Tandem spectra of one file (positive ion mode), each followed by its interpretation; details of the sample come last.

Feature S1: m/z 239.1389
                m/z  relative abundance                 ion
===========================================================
            76.0401                 755          C2H6NO2+
           119.0497                 296            C8H7O+
           136.0762                  86          C8H10NO+
           148.0761                 100          C9H10NO+
           176.0712                  86        C10H10NO2+
           192.0661                  80
           194.0824                 386        C10H12NO3+
           221.1302                 100       C12H17N2O2+
           222.0768                 226
           239.1405                 999 C12H19N2O3+ (precursor)
Ion formula probably C12H19N2O3+. RT 5.8 min.

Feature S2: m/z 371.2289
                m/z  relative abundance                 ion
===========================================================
            70.0660                 301            C4H8N+
            72.0816                 142           C4H10N+
            86.0973                  41           C5H12N+
           171.1498                 179         C9H19N2O+
           173.0927                 999        C7H13N2O3+
           199.1447                  37
           209.0928                  42       C10H13N2O3+
           227.1033                  55       C10H15N2O4+
           353.1342                  38
           353.1734                  52
Likely formula C17H30N4O5 ([M+H]+, ion C17H31N4O5+). RT 5.8 min.

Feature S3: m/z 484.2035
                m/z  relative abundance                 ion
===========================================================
            70.0659                 999            C4H8N+
            84.0451                 435           C4H6NO+
           101.0716                 460          C4H9N2O+
           181.0978                 654        C9H13N2O2+
           201.0874                 524        C8H13N2O4+
           209.0925                 621       C10H13N2O3+
           241.0826                 563       C10H13N2O5+
           245.1141                 454       C10H17N2O5+
           258.1094                 654       C10H16N3O5+
           424.1616                 513
Likely formula C20H29N5O9 ([M+H]+, ion C20H30N5O9+). Class: Polypeptides. RT 5.8 min.

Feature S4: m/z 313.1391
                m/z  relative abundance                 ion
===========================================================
            70.0659                 138            C4H8N+
           184.0609                 206         C8H10NO4+
           210.0766                 153        C10H12NO4+
           249.1240                 833       C13H17N2O3+
           254.1025                 153        C12H16NO5+
           267.0995                 104       C12H15N2O5+
           267.1346                 280       C13H19N2O4+
           277.1193                 344       C14H17N2O4+
           295.1299                 999       C14H19N2O5+
           313.1420                 820 C14H21N2O6+ (precursor)
Composition C14H21N2O6+; not identified further. RT 5.8 min.

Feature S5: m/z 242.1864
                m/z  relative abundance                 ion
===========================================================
            84.0815                  63           C5H10N+
            86.0972                 264           C5H12N+
           124.0398                  95          C6H6NO2+
           129.1027                  51         C6H13N2O+
           141.1027                  97         C7H13N2O+
           197.1297                  63       C10H17N2O2+
           197.1652                 114        C11H21N2O+
           224.0924                  81
           225.1605                 999       C12H21N2O2+
           242.1869                 488 C12H24N3O2+ (precursor)
Ion formula probably C12H24N3O2+. RT 5.8 min.

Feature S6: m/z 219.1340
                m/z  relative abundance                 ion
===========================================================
            60.0452                 999           C2H6NO+
            86.0972                 364           C5H12N+
            87.0560                  35          C3H7N2O+
           132.1023                 874         C6H14NO2+
           173.1290                 486        C8H17N2O2+
           192.0660                 108
           201.1240                  76        C9H17N2O3+
           202.0867                  38
           219.1351                 119 C9H19N2O4+ (precursor)
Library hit: Serylleucine; C9H18N2O4; [M+H]+; CC(C)CC(NC(=O)C(N)CO)C(=O)O. Stereochemistry is not determined. (Organic acids and derivatives / Carboxylic acids and derivatives). RT 5.8 min.

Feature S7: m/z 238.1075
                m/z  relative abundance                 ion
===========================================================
           109.0291                  74           C6H5O2+
           136.0760                  58          C8H10NO+
           146.0969                 223          C10H12N+
           164.0712                 132         C9H10NO2+
           178.0865                  57        C10H12NO2+
           192.0668                 322        C10H10NO3+
           192.1023                 999        C11H14NO2+
           220.0626                  57
           220.0969                 124        C12H14NO3+
           238.1084                 740 C12H16NO4+ (precursor)
Composition C12H16NO4+; not identified further. RT 5.8 min.

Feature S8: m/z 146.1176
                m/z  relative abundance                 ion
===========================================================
            71.0864                 266            C5H11+
            76.0402                 209          C2H6NO2+
            86.0972                  84           C5H12N+
           100.1128                 413           C6H14N+
           104.1074                  20          C5H14NO+
           118.0654                  31
           123.9651                  22
           128.0710                  23
           128.1076                  21          C7H14NO+
           146.1180                 999 C7H16NO2+ (precursor)
Composition C7H16NO2+; not identified further. Class: Carboxylic acids and derivatives. RT 5.8 min.

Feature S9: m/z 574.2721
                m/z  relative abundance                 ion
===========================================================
            70.0660                 702            C4H8N+
            86.0972                 120           C5H12N+
           148.0610                 137         C5H10NO4+
           183.1499                 999        C10H19N2O+
           189.0876                 149        C7H13N2O4+
           211.1449                 285       C11H19N2O2+
           217.0827                 324        C8H13N2O5+
           259.0929                 109       C10H15N2O6+
           298.1772                 150       C14H24N3O4+
           364.1362                  74       C13H22N3O9+
Likely formula C24H39N5O11 ([M+H]+, ion C24H40N5O11+). Class: Polypeptides. RT 5.8 min.

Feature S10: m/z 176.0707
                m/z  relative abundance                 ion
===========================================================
            81.0342                 999            C5H5O+
           176.0712                 114 C10H10NO2+ (precursor)
Composition C10H10NO2+; not identified further. RT 5.8 min.

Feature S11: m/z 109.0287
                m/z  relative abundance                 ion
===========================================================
            53.0394                 638             C4H5+
            81.0342                 999            C5H5O+
           109.0290                 308 C6H5O2+ (precursor)
Composition C6H5O2+; not identified further. May be an in-source fragment. RT 5.9 min.

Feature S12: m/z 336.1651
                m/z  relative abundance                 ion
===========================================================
            70.0659                 277            C4H8N+
            86.0972                 370           C5H12N+
           128.0711                 323         C6H10NO2+
           132.1024                 273         C6H14NO2+
           144.1023                 236         C7H14NO2+
           210.1131                 417        C11H16NO3+
           272.1499                 999        C13H22NO5+
           290.1607                 235        C13H24NO6+
           300.1456                 236        C14H22NO6+
           318.1559                 703        C14H24NO7+
Likely formula C14H25NO8 ([M+H]+, ion C14H26NO8+). RT 5.9 min.

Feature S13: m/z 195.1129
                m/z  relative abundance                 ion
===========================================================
            59.0499                  42            C3H7O+
            96.0449                 999           C5H6NO+
           177.1024                  53        C10H13N2O+
           195.1130                 822 C10H15N2O2+ (precursor)
Composition C10H15N2O2+; not identified further. RT 5.9 min.

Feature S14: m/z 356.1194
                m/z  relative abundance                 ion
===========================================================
            70.0659                 437            C4H8N+
            84.0452                 115           C4H6NO+
           102.0557                 193          C4H8NO2+
           130.0503                 132          C5H8NO3+
           148.0609                 289         C5H10NO4+
           178.0729                 258          C7H8N5O+
           181.0977                 521        C9H13N2O2+
           209.0927                 369       C10H13N2O3+
           224.0784                 999        C8H10N5O3+
           338.1207                  69
Likely formula C13H17N5O7 ([M+H]+, ion C13H18N5O7+). RT 5.9 min.
Chance of each structure for C13H17N5O7 [M+H]+: CC(Nc1nc(O)c2ncn(C3OC(CO)C(O)C3O)c2n1)C(=O)O, p=0.10; not listed, p=0.90

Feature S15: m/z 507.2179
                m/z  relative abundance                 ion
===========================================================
            70.0660                 215            C4H8N+
            72.0816                 385           C4H10N+
            85.0293                 160           C4H5O2+
           110.0719                 135
           183.1135                 439        C9H15N2O2+
           199.1085                 203        C9H15N2O3+
           213.1242                 999       C10H17N2O3+
           267.0954                 288
           281.0229                 334
           378.1279                 263     C14H22N2O10+•
Likely formula C21H34N2O12 ([M+H]+, ion C21H35N2O12+). RT 5.9 min.

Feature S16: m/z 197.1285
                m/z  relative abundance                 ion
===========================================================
            87.0448                  40           C4H7O2+
            96.0451                 175           C5H6NO+
            97.0484                 167
            99.0923                  22          C5H11N2+
           111.0923                 178          C6H11N2+
           127.0871                 187         C6H11N2O+
           134.0967                  15           C9H12N+
           155.0820                  40        C7H11N2O2+
           161.1078                  12         C10H13N2+
           197.1292                 999 C10H17N2O2+ (precursor)
Composition C10H17N2O2+; not identified further. RT 5.9 min.

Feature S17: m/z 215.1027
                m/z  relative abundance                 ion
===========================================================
            72.0816                  57           C4H10N+
            74.0609                  37
            86.0972                  81           C5H12N+
           127.0871                 582         C6H11N2O+
           141.1029                  31
           155.0819                 259        C7H11N2O2+
           197.0925                 999        C9H13N2O3+
           198.0957                  36
           215.1035                  30 C9H15N2O4+ (precursor)
Likely formula C9H14N2O4 ([M+H]+, ion C9H15N2O4+). Class: Carboxylic acids and derivatives. RT 5.9 min.
Chance of each structure for C9H14N2O4 [M+H]+: Cairomycin A, CC(C)C1NC(=O)C(CC(=O)O)NC1=O, p=0.10; not listed, p=0.90

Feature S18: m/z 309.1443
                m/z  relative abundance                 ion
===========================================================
           120.0813                 126           C8H10N+
           132.0813                  63           C9H10N+
           166.0868                  96         C9H12NO2+
           231.1136                 125       C13H15N2O2+
           246.1130                  62        C14H16NO3+
           264.1237                 316        C14H18NO4+
           273.1237                  74       C15H17N2O3+
           291.1345                 173       C15H19N2O4+
           292.1185                 272        C15H18NO5+
           309.1456                 999 C15H21N2O5+ (precursor)
Composition C15H21N2O5+; not identified further. RT 5.9 min.

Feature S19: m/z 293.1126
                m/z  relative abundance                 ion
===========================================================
            70.0659                  50            C4H8N+
            84.0452                 153           C4H6NO+
           107.0498                 341            C7H7O+
           136.0762                 999          C8H10NO+
           153.0664                  92         C7H9N2O2+
           202.0869                 119        C12H12NO2+
           247.1085                 706       C13H15N2O3+
           275.1036                 208       C14H15N2O4+
           276.0728                  40
           293.1158                 233 C14H17N2O5+ (precursor)
Likely formula C14H16N2O5 ([M+H]+, ion C14H17N2O5+). Class: Carboxylic acids and derivatives. RT 5.9 min.
Chance of each structure: O=C(O)CCC1NC(=O)C(Cc2ccc(O)cc2)NC1=O as [M+H]+ (in silico), p=0.16; alpha-Glutamyl-Tyrosine, NC(CCC(=O)O)C(=O)NC(Cc1ccc(O)cc1)C(=O)O as [M+H-H2O]+, p=0.05; not listed, p=0.79

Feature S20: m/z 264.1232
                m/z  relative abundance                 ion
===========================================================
            70.0660                  58            C4H8N+
            72.0816                  62           C4H10N+
            86.0972                  67           C5H12N+
           120.0814                  87           C8H10N+
           132.0813                 132           C9H10N+
           144.0812                  63          C10H10N+
           156.0776                  74
           246.0767                  56
           246.1146                  76
           264.1230                 999 C14H18NO4+ (precursor)
Composition C14H18NO4+; not identified further. RT 5.9 min.

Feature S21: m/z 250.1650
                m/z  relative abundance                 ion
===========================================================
            70.0660                 116            C4H8N+
            81.0343                 110            C5H5O+
           160.1125                 106          C11H14N+
           176.0923                  89         C7H14NO4+
           188.1077                 237
           204.1031                  57
           214.1447                  60        C11H20NO3+
           232.1002                  69
           232.1552                 999        C11H22NO4+
           250.1659                 106 C11H24NO5+ (precursor)
Likely formula C11H23NO5 ([M+H]+, ion C11H24NO5+). Class: Organooxygen compounds. RT 5.9 min.

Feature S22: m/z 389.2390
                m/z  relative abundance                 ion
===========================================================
            70.0660                 253            C4H8N+
            72.0816                 929           C4H10N+
            74.0609                 194           C3H8NO+
            86.0972                 996           C5H12N+
           177.0877                 462        C6H13N2O4+
           185.1655                 999        C10H21N2O+
           213.1243                 715       C10H17N2O3+
           213.1595                 238
           215.1397                 173       C10H19N2O3+
           227.1036                 161       C10H15N2O4+
Likely formula C17H32N4O6 ([M+H]+, ion C17H33N4O6+). Class: Polypeptides. RT 5.9 min.

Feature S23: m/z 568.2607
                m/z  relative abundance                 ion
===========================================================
            70.0660                 435            C4H8N+
           116.0712                 261         C5H10NO2+
           181.0979                  38
           199.1083                 134        C9H15N2O3+
           209.0927                  85       C10H13N2O3+
           213.1241                 999       C10H17N2O3+
           227.1032                 263       C10H15N2O4+
           356.1449                  94
Likely formula C25H37N5O10 ([M+H]+, ion C25H38N5O10+). Class: Polypeptides. RT 5.9 min.

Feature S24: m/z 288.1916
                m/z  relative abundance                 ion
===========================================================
            72.0816                 552           C4H10N+
            86.0972                 999           C5H12N+
           185.1654                 915        C10H21N2O+
           189.1239                 257        C8H17N2O3+
           213.1603                  84       C11H21N2O2+
Likely formula C13H25N3O4 ([M+H]+, ion C13H26N3O4+). Class: Polypeptides. RT 5.9 min.
Chance of each structure for C13H25N3O4 [M+H]+: Ile-Val-Gly, CCC(C)C(N)C(=O)NC(C(=O)NCC(=O)O)C(C)C, p=0.43; Val-Ile-Gly, CCC(C)C(NC(=O)C(N)C(C)C)C(=O)NCC(=O)O, p=0.04; not listed, p=0.53

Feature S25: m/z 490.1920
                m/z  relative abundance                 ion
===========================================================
            70.0660                 358            C4H8N+
            72.0817                 286           C4H10N+
            86.0971                 209           C5H12N+
           110.0720                 189
           116.0712                 132         C5H10NO2+
           132.0812                 598           C9H10N+
           178.0869                 999        C10H12NO2+
           263.1762                 160
           310.1282                 177
           472.1800                 179
Likely formula C21H31NO12 ([M+H]+, ion C21H32NO12+). RT 5.9 min.

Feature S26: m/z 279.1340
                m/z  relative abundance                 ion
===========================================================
            70.0659                 907            C4H8N+
            74.0608                  67           C3H8NO+
           116.0711                 999         C5H10NO2+
           136.0761                 922          C8H10NO+
           141.1025                  76         C7H13N2O+
           215.1395                 279
           233.1314                  81
           261.1241                  69       C14H17N2O3+
           262.1070                  67
           279.1348                 577 C14H19N2O4+ (precursor)
Composition C14H19N2O4+; not identified further. Class: Carboxylic acids and derivatives. May be an in-source fragment. RT 5.9 min.

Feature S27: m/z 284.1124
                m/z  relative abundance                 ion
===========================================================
            70.0659                 339            C4H8N+
            88.0764                 503          C4H10NO+
            98.0607                 686           C5H8NO+
           128.0711                 357         C6H10NO2+
           130.0867                 388         C6H12NO2+
           137.0602                 471           C8H9O2+
           238.1083                 300        C12H16NO4+
           266.1020                 226
           266.1389                 250
           284.1131                 999 C13H18NO6+ (precursor)
Likely formula C13H17NO6 ([M+H]+, ion C13H18NO6+). Class: Carboxylic acids and derivatives. RT 5.9 min.
Chance of each structure for C13H17NO6 [M+H]+: O=C(O)CCC(NCCc1ccc(O)c(O)c1)C(=O)O (in silico), p=0.19; 2-[(4-hydroxy-3-methoxyphenyl)methylamino]pentanedioic acid, COc1cc(CNC(CCC(=O)O)C(=O)O)ccc1O, p=0.11; not listed, p=0.70

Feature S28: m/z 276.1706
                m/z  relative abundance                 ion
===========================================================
            84.0815                  96           C5H10N+
           120.0813                  61           C8H10N+
           129.1027                  65         C6H13N2O+
           175.0871                  93        C10H11N2O+
           203.0821                  59       C11H11N2O2+
           230.1391                  41
           231.1501                 131        C14H19N2O+
           259.1446                 999       C15H19N2O2+
           260.1479                  55
           276.1714                 360 C15H22N3O2+ (precursor)
Composition C15H22N3O2+; not identified further. Class: Carboxylic acids and derivatives. RT 5.9 min.
Chance of each structure for C15H21N3O2 [M+H]+: 3-(4-aminobutyl)-6-benzylpiperazine-2,5-dione, NCCCCC1NC(=O)C(Cc2ccccc2)NC1=O, p=0.39; not listed, p=0.61

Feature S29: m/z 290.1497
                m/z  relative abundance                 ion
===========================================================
            86.0972                  90           C5H12N+
           140.0346                 137          C6H6NO3+
           152.0710                 149         C8H10NO2+
           166.0503                 999          C8H8NO3+
           167.0581                 259         C8H9NO3+•
           176.0712                 200        C10H10NO2+
           194.0817                 132        C10H12NO3+
           230.1290                 119        C13H16N3O+
           272.1437                 112
           290.1509                 467 C15H20N3O3+ (precursor)
Composition C15H20N3O3+; not identified further. RT 5.9 min.

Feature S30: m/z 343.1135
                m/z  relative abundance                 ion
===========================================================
            70.0659                 363            C4H8N+
            86.0972                 999           C5H12N+
           116.0711                 500         C5H10NO2+
           169.1340                 171
           173.0927                 191        C7H13N2O3+
           183.1132                 199        C9H15N2O2+
           211.1084                 199       C10H15N2O3+
           213.0876                 135        C9H13N2O4+
           228.1351                 290
           279.1345                 219
Ion C14H19N2O8+; neutral C14H18N2O8, RDBE 7; structure open. RT 5.9 min.

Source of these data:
Source given for the study: cereal vinegar sediment (food)
Acquired on: Q Exactive HF-X
Study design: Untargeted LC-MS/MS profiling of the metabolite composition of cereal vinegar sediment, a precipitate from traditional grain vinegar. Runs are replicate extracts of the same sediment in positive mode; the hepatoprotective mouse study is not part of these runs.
This injection: extract: 80% methanol; material: cereal vinegar sediment; method: positive mode, HSS T3, Q Exactive HF-X
Study: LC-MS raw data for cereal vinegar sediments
Tags: cereal vinegar sediment, LC-MS
